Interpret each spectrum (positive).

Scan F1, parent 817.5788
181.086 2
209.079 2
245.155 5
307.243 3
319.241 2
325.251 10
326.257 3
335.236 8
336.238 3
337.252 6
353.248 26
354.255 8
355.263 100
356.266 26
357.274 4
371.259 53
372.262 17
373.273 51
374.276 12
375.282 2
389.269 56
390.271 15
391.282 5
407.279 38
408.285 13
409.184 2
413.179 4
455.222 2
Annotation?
Composition C48H81O10+; not identified further. Retention time: 5.1 min.
Structure candidates for C24H40O5 [2M+H]+, most likely first: Muricholic acid, CC(CCC(=O)O)C1CCC2C3C(O)C(O)C4CC(O)CCC4(C)C3CCC12C (30%); 3beta,5alpha,6beta-Trihydroxycholan-24-oic Acid, CC(CCC(=O)O)C1CCC2C3CC(O)C4(O)CC(O)CCC4(C)C3CCC12C (4%); 1beta,3alpha,7alpha-Trihydroxy-5beta-cholan-24-oic Acid, CC(CCC(=O)O)C1CCC2C3C(O)CC4CC(O)CC(O)C4(C)C3CCC12C (3%); none of these (63%)
Peak formulas, by exact mass: m/z 245.155 C16H21O2+; m/z 325.251 C23H33O+; m/z 335.236 C24H31O+; m/z 337.252 C24H33O+; m/z 353.248 C24H33O2+; m/z 355.263 C24H35O2+; m/z 371.259 C24H35O3+; m/z 373.273 C24H37O3+; m/z 389.269 C24H37O4+; m/z 391.282 C24H39O4+; m/z 407.279 C24H39O5+

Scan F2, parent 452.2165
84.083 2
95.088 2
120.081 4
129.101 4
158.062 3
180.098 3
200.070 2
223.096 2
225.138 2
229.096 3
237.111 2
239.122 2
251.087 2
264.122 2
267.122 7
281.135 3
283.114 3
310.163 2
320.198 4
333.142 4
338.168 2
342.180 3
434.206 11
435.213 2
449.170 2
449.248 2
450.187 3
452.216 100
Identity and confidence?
C23H31N3NaO5+; most likely C23H31N3O5 as [M+Na]+. No structure assigned. This ion alone may not settle the call. Retention time: 3.7 min.
Peak formulas, by exact mass: m/z 120.081 C8H10N+; m/z 180.098 C5H14N3O4+; m/z 251.087 C20H11+; m/z 283.114 C21H15O+; m/z 310.163 C14H25NNaO5+; m/z 333.142 C15H22N2NaO5+; m/z 338.168 C14H25N3NaO5+; m/z 434.206 C23H29N3NaO4+ loss of H2O; m/z 452.216 C23H31N3NaO5+ (precursor)

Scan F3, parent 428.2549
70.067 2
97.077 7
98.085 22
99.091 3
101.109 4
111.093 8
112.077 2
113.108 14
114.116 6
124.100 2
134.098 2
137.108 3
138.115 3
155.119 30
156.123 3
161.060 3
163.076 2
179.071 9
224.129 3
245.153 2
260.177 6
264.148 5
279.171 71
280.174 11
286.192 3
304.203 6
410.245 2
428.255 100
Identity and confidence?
C24H33N3O4, seen as [M+H]+. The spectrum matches Ranolazine, COc1ccccc1OCC(O)CN1CCN(CC(=O)Nc2c(C)cccc2C)CC1 (MSI level 2). Class: Phenol ethers. Retention time: 4.5 min.
Peak formulas, by exact mass: m/z 97.077 C5H9N2+; m/z 101.109 C5H13N2+; m/z 111.093 C6H11N2+; m/z 112.077 C6H10NO+; m/z 113.108 C6H13N2+; m/z 134.098 C9H12N+; m/z 137.108 C8H13N2+; m/z 155.119 C8H15N2O+; m/z 161.060 C10H9O2+; m/z 163.076 C10H11O2+; m/z 179.071 C10H11O3+; m/z 224.129 C12H18NO3+; m/z 260.177 C15H22N3O+ (*CN1CCN(CC(=O)Nc2c(C)cccc2C)CC1); m/z 279.171 C15H23N2O3+ (*CN1CCN(CC(O)COc2ccccc2OC)CC1); m/z 286.192 C17H24N3O+; m/z 304.203 C17H26N3O2+ (*CC(O)CN1CCN(CC(=O)Nc2c(C)cccc2C)CC1); m/z 410.245 C24H32N3O3+ loss of H2O; m/z 428.255 C24H34N3O4+ (precursor)

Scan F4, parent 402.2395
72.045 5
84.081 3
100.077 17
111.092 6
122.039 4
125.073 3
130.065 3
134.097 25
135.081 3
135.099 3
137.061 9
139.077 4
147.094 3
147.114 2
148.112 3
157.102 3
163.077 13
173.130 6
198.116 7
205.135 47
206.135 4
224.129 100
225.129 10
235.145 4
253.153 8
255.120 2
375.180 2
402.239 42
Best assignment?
C22H32N3O4+; most likely C22H31N3O4 as [M+H]+. No structure assigned. Retention time: 3.9 min.
Structure candidates for C22H31N3O4 [M+H]+, most likely first: COc1ccccc1OCC(O)CNCCNCC(=O)Nc1c(C)cccc1C (in silico) (17%); none of these (83%)
Peak formulas, by exact mass: m/z 72.045 C3H6NO+; m/z 100.077 C5H10NO+; m/z 111.092 C6H11N2+; m/z 134.097 C9H12N+; m/z 137.061 C8H9O2+; m/z 163.077 C10H11O2+; m/z 173.130 C8H17N2O2+; m/z 205.135 C12H17N2O+; m/z 224.129 C12H18NO3+; m/z 225.129 C16H17O+; m/z 235.145 C13H19N2O2+; m/z 402.239 C22H32N3O4+ (precursor)

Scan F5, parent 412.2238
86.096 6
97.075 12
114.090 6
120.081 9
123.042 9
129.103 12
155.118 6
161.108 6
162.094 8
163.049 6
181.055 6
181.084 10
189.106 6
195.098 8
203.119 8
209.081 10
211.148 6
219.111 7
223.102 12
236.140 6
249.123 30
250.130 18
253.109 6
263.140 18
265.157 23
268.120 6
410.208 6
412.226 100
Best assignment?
Composition C23H30N3O4+; not identified further. This ion alone may not settle the call. Retention time: 3.7 min.
Peak formulas, by exact mass: m/z 86.096 C5H12N+; m/z 97.075 C5H9N2+; m/z 114.090 C6H12NO+; m/z 120.081 C8H10N+; m/z 129.103 C6H13N2O+; m/z 155.118 C8H15N2O+; m/z 161.108 C10H13N2+; m/z 163.049 C8H7N2O2+; m/z 203.119 C12H15N2O+; m/z 211.148 C16H19+; m/z 236.140 C12H18N3O2+; m/z 249.123 C13H17N2O3+; m/z 263.140 C14H19N2O3+; m/z 412.226 C23H30N3O4+ (precursor)

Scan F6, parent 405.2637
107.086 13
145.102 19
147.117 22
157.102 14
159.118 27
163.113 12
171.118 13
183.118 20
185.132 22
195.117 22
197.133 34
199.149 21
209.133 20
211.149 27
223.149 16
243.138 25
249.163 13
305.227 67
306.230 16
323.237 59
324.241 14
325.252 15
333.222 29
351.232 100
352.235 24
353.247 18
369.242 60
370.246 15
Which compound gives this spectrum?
[M+H]+, C24H36O5, CC(CCC(=O)O)C1CCC2C3C(=O)CC4CC(O)CCC4(C)C3CC(=O)C12C, 3a-7,12-diketo-cholanic-acid [level 2] Isomers are not excluded. Compound class: Steroids and steroid derivatives. Retention time: 5.2 min.
Peak formulas, by exact mass: m/z 107.086 C8H11+; m/z 145.102 C11H13+; m/z 147.117 C11H15+; m/z 157.102 C12H13+; m/z 159.118 C12H15+; m/z 163.113 C11H15O+; m/z 171.118 C13H15+; m/z 183.118 C14H15+; m/z 185.132 C14H17+; m/z 195.117 C15H15+; m/z 197.133 C15H17+; m/z 199.149 C15H19+; m/z 209.133 C16H17+; m/z 211.149 C16H19+; m/z 243.138 C16H19O2+; m/z 305.227 C23H29+; m/z 323.237 C23H31O+ loss of CH6O4; m/z 333.222 C24H29O+ loss of H8O4; m/z 351.232 C24H31O2+ loss of 3 H2O; m/z 369.242 C24H33O3+ loss of 2 H2O

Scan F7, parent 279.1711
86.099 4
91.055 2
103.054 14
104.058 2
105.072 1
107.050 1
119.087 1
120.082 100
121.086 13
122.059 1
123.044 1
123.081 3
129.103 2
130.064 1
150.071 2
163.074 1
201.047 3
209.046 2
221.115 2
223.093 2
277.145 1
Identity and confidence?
[M+H]+ of C15H22N2O3: H-Ile-Phe, CCC(C)C(N)C(=O)NC(Cc1ccccc1)C(=O)O, or an isomer much like it. Likely class: Carboxylic acids and derivatives. Retention time: 3.2 min.
Structure candidates for C15H22N2O3 [M+H]+, most likely first: H-Phe-Leu-OH, CC(C)CC(NC(=O)C(N)Cc1ccccc1)C(=O)O (13%); H-Ile-Phe, CCC(C)C(N)C(=O)NC(Cc1ccccc1)C(=O)O (4%); Phenylalanylisoleucine, CCC(C)C(NC(=O)C(N)Cc1ccccc1)C(=O)O (4%); none of these (79%)
Peak formulas, by exact mass: m/z 103.054 C8H7+; m/z 120.082 C8H10N+

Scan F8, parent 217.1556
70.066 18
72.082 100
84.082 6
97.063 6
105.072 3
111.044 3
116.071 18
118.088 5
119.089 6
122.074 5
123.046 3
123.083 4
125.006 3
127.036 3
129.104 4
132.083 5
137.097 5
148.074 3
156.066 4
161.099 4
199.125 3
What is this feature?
C10H21N2O3+; most likely C10H20N2O3 as [M+H]+. No structure assigned. Likely class: Carboxylic acids and derivatives. Retention time: 0.4 min.
Structure candidates for C10H20N2O3 [M+H]+, most likely first: Valylvaline, CC(C)C(N)C(=O)NC(C(=O)O)C(C)C (16%); none of these (84%)
Peak formulas, by exact mass: m/z 70.066 C4H8N+; m/z 72.082 C4H10N+; m/z 84.082 C5H10N+; m/z 116.071 C5H10NO2+; m/z 118.088 C5H12NO2+ loss of C5H9NO; m/z 129.104 C6H13N2O+ loss of C4H8O2; m/z 132.083 C9H10N+ loss of CH11NO3; m/z 137.097 C9H13O+ loss of CH8N2O2

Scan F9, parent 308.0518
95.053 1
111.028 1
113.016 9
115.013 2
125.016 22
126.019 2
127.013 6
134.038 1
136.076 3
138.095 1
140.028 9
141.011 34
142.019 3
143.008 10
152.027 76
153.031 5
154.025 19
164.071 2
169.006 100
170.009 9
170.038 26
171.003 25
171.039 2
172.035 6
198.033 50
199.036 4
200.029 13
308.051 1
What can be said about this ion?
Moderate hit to Clopidogrel carboxylic acid, O=C(O)C(c1ccccc1Cl)N1CCc2sccc2C1; C15H14ClNO2S as [M+H]+. The formula is firmer than the structure. Belongs to Organic acids and derivatives > Carboxylic acids and derivatives. Retention time: 3.8 min.
Peak formulas, by exact mass: m/z 113.016 C6H6Cl+; m/z 125.016 C7H6Cl+; m/z 140.028 C7H7ClN+; m/z 141.011 C7H6ClO+; m/z 152.027 C8H7ClN+; m/z 169.006 C8H6ClO2+; m/z 170.038 C8H9ClNO+; m/z 198.033 C9H9ClNO2+; m/z 308.051 C15H15ClNO2S+ (precursor)

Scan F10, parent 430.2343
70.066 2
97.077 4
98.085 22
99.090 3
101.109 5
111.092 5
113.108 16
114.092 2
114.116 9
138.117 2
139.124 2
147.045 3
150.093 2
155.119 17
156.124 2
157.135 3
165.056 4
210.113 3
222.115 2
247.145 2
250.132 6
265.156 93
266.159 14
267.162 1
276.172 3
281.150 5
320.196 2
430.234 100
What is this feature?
C23H32N3O5+; most likely C23H31N3O5 as [M+H]+. No structure assigned. Retention time: 3.7 min.
Peak formulas, by exact mass: m/z 97.077 C5H9N2+; m/z 101.109 C5H13N2+; m/z 111.092 C6H11N2+; m/z 113.108 C6H13N2+; m/z 155.119 C8H15N2O+; m/z 165.056 C9H9O3+; m/z 265.156 C14H21N2O3+; m/z 281.150 C14H21N2O4+; m/z 430.234 C23H32N3O5+ (precursor)

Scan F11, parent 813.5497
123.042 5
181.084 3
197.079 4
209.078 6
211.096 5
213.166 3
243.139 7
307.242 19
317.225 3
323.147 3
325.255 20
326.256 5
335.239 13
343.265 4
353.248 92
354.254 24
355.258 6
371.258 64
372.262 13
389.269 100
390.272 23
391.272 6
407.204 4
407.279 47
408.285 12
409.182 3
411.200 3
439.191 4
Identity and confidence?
Composition C48H77O10+; not identified further. Likely class: Steroids and steroid derivatives. Retention time: 4.9 min.
Peak formulas, by exact mass: m/z 211.096 C11H15O4+; m/z 243.139 C16H19O2+; m/z 307.242 C23H31+; m/z 325.255 C23H33O+; m/z 335.239 C24H31O+; m/z 353.248 C24H33O2+; m/z 371.258 C24H35O3+; m/z 389.269 C24H37O4+; m/z 407.279 C24H39O5+; m/z 439.191 C29H27O4+

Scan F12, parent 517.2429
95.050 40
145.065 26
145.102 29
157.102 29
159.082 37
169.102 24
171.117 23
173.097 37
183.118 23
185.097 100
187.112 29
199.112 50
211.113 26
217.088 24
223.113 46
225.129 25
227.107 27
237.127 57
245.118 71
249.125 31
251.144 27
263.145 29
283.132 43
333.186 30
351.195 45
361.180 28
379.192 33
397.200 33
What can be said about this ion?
C28H37O9+; most likely C28H36O9 as [M+H]+. No structure assigned. Retention time: 5.3 min.
Peak formulas, by exact mass: m/z 95.050 C6H7O+; m/z 145.065 C10H9O+; m/z 145.102 C11H13+; m/z 157.102 C12H13+; m/z 159.082 C11H11O+; m/z 169.102 C13H13+; m/z 171.117 C13H15+; m/z 173.097 C12H13O+; m/z 183.118 C14H15+; m/z 185.097 C13H13O+; m/z 187.112 C13H15O+; m/z 199.112 C14H15O+; m/z 211.113 C15H15O+; m/z 217.088 C13H13O3+; m/z 223.113 C16H15O+; m/z 225.129 C16H17O+; m/z 227.107 C15H15O2+; m/z 237.127 C17H17O+; m/z 245.118 C15H17O3+; m/z 251.144 C18H19O+; m/z 263.145 C19H19O+; m/z 283.132 C18H19O3+; m/z 333.186 C23H25O2+; m/z 351.195 C23H27O3+; m/z 379.192 C24H27O4+; m/z 397.200 C24H29O5+

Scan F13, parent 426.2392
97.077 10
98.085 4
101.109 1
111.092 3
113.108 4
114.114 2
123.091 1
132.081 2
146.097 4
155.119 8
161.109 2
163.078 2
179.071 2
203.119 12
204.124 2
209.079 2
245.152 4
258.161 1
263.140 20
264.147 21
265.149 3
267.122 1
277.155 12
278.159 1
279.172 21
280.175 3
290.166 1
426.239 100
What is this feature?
C24H32N3O4+; most likely C24H31N3O4 as [M+H]+. No structure assigned. Retention time: 4.0 min.
Peak formulas, by exact mass: m/z 97.077 C5H9N2+; m/z 111.092 C6H11N2+; m/z 113.108 C6H13N2+; m/z 132.081 C9H10N+; m/z 146.097 C10H12N+; m/z 155.119 C8H15N2O+; m/z 161.109 C10H13N2+; m/z 179.071 C10H11O3+; m/z 203.119 C12H15N2O+; m/z 245.152 C11H21N2O4+; m/z 258.161 C15H20N3O+; m/z 263.140 C14H19N2O3+; m/z 277.155 C15H21N2O3+; m/z 279.172 C15H23N2O3+; m/z 290.166 C19H20N3+; m/z 426.239 C24H32N3O4+ (precursor)

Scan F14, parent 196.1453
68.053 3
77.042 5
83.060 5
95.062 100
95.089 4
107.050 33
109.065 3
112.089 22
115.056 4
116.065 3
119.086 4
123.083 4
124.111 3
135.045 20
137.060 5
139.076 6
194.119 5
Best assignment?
C10H18N3O+; most likely C10H17N3O as [M+H]+. No structure assigned. Likely class: Fatty Acyls. Retention time: 0.8 min.
Peak formulas, by exact mass: m/z 83.060 C4H7N2+; m/z 95.062 C5H7N2+; m/z 107.050 C7H7O+ loss of C3H11N3

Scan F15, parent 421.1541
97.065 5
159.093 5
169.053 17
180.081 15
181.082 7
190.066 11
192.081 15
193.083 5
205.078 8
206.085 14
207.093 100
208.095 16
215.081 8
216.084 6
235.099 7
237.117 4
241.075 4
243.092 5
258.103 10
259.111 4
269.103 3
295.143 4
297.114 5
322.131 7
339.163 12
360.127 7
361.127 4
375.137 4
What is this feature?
Tentative: Losartan Carboxaldehyde (C22H21ClN6O, [M+H]+), CCCCc1nc(Cl)c(C=O)n1Cc1ccc(-c2ccccc2-c2nn[nH]n2)cc1, or a close isomer. Compound class: Azoles. Retention time: 4.9 min.
Peak formulas, by exact mass: m/z 180.081 C13H10N+; m/z 190.066 C14H8N+; m/z 192.081 C14H10N+; m/z 241.075 C17H9N2+; m/z 243.092 C17H11N2+; m/z 339.163 C22H19N4+ loss of H3ClN2O

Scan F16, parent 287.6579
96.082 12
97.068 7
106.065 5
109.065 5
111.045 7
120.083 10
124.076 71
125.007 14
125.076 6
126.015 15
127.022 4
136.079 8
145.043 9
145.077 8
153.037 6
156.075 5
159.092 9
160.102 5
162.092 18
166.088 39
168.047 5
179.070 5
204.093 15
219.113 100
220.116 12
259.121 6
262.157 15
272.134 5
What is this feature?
Not annotated. Retention time: 3.8 min.

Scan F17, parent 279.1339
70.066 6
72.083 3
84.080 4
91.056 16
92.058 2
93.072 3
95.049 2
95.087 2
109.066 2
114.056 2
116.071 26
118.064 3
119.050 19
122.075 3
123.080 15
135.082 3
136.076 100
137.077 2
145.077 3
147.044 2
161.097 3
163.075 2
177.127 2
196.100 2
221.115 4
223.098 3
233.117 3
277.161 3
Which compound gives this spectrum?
Formula C14H18N2O4, ion [M+H]+. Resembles tyrosyl-proline (NC(Cc1ccc(O)cc1)C(=O)N1CCCC1C(=O)O) but not peak for peak; possibly an isomer. Class: Carboxylic acids and derivatives. Retention time: 0.7 min.
Peak formulas, by exact mass: m/z 70.066 C4H8N+; m/z 91.056 C7H7+; m/z 114.056 C5H8NO2+; m/z 116.071 C5H10NO2+; m/z 118.064 C8H8N+; m/z 119.050 C8H7O+; m/z 136.076 C8H10NO+; m/z 147.044 C9H7O2+

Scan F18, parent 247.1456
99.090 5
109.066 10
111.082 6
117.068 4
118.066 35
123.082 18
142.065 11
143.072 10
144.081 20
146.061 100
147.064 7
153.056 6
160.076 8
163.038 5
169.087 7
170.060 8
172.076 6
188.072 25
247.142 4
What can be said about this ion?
Composition C14H19N2O2+; not identified further. Likely class: Carboxylic acids and derivatives. Retention time: 1.3 min.
Peak formulas, by exact mass: m/z 109.066 C7H9O+; m/z 111.082 C7H11O+; m/z 118.066 C8H8N+; m/z 142.065 C10H8N+; m/z 144.081 C10H10N+; m/z 146.061 C9H8NO+; m/z 160.076 C10H10NO+ loss of C4H9NO; m/z 170.060 C11H8NO+ loss of C3H11NO; m/z 172.076 C11H10NO+ loss of C3H9NO; m/z 188.072 C11H10NO2+ loss of C3H9N

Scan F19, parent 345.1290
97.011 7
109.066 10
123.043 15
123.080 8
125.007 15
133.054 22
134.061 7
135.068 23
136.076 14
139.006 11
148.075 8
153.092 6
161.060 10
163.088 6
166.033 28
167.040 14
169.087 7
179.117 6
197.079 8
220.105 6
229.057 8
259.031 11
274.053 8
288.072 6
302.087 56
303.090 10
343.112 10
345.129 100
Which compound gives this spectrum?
C18H21N2O3S+; most likely C18H20N2O3S as [M+H]+. No structure assigned. Retention time: 4.0 min.
Structure candidates for C18H20N2O3S [M+H]+, most likely first: Cc1cc(C(=O)O)ccc1Sc1cc(O)ccc1N1CCNCC1 (in silico) (16%); none of these (84%)
Peak formulas, by exact mass: m/z 97.011 C5H5S+; m/z 109.066 C7H9O+; m/z 125.007 C6H5OS+; m/z 134.061 C8H8NO+; m/z 136.076 C8H10NO+; m/z 148.075 C9H10NO+; m/z 153.092 C9H13O2+; m/z 161.060 C10H9O2+; m/z 163.088 C9H11N2O+; m/z 166.033 C8H8NOS+; m/z 169.087 C9H13O3+; m/z 274.053 C14H12NO3S+ loss of C4H9N; m/z 288.072 C15H14NO3S+ loss of C3H7N; m/z 302.087 C16H16NO3S+ loss of C2H5N; m/z 345.129 C18H21N2O3S+ (precursor)

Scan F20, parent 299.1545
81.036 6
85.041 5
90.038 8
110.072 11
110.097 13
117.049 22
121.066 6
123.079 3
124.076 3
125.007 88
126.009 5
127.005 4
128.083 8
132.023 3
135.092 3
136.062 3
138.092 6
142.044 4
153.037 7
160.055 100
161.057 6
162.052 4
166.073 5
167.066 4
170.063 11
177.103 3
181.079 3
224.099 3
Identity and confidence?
C13H23N4O2S+; most likely C13H22N4O2S as [M+H]+. No structure assigned. Likely class: Organonitrogen compounds. Retention time: 0.4 min.
Peak formulas, by exact mass: m/z 85.041 C3H5N2O+; m/z 90.038 C3H8NS+; m/z 110.072 C5H8N3+; m/z 110.097 C7H12N+; m/z 117.049 C4H9N2S+; m/z 121.066 C8H9O+; m/z 125.007 C6H5OS+; m/z 128.083 C5H10N3O+; m/z 138.092 C8H12NO+; m/z 142.044 C5H8N3S+; m/z 153.037 C8H9OS+; m/z 160.055 C5H10N3OS+; m/z 170.063 C8H12NOS+

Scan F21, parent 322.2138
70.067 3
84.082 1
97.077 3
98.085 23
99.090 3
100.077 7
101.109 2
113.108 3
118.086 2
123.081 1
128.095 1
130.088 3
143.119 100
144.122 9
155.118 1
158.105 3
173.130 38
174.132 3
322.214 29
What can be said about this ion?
[M+H]+, C17H27N3O3, Cc1cccc(C)c1NC(=O)CN1CCN(CC(O)CO)CC1, O-Desarylranolazine [level 2] No standard was run, so an isomer is possible. Retention time: 1.6 min.
Peak formulas, by exact mass: m/z 97.077 C5H9N2+; m/z 100.077 C5H10NO+; m/z 101.109 C5H13N2+; m/z 113.108 C6H13N2+; m/z 118.086 C5H12NO2+; m/z 130.088 C6H12NO2+; m/z 143.119 C7H15N2O+; m/z 155.118 C8H15N2O+; m/z 173.130 C8H17N2O2+ (*CN1CCN(CC(O)CO)CC1); m/z 322.214 C17H28N3O3+ (precursor)

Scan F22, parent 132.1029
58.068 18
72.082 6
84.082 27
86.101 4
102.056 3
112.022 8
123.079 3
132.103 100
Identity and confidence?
Composition C6H14NO2+; not identified further. Retention time: 0.2 min.
Peak formulas, by exact mass: m/z 72.082 C4H10N+ loss of C2H4O2; m/z 84.082 C5H10N+ loss of CH4O2; m/z 102.056 C4H8NO2+ loss of C2H6; m/z 132.103 C6H14NO2+ (precursor)

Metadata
Source given for the study: Homo sapiens
MS platform: maXis
Run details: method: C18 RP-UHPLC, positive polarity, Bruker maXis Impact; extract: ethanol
Study: CIAO C18-LC-MS/MS Positive Polarity
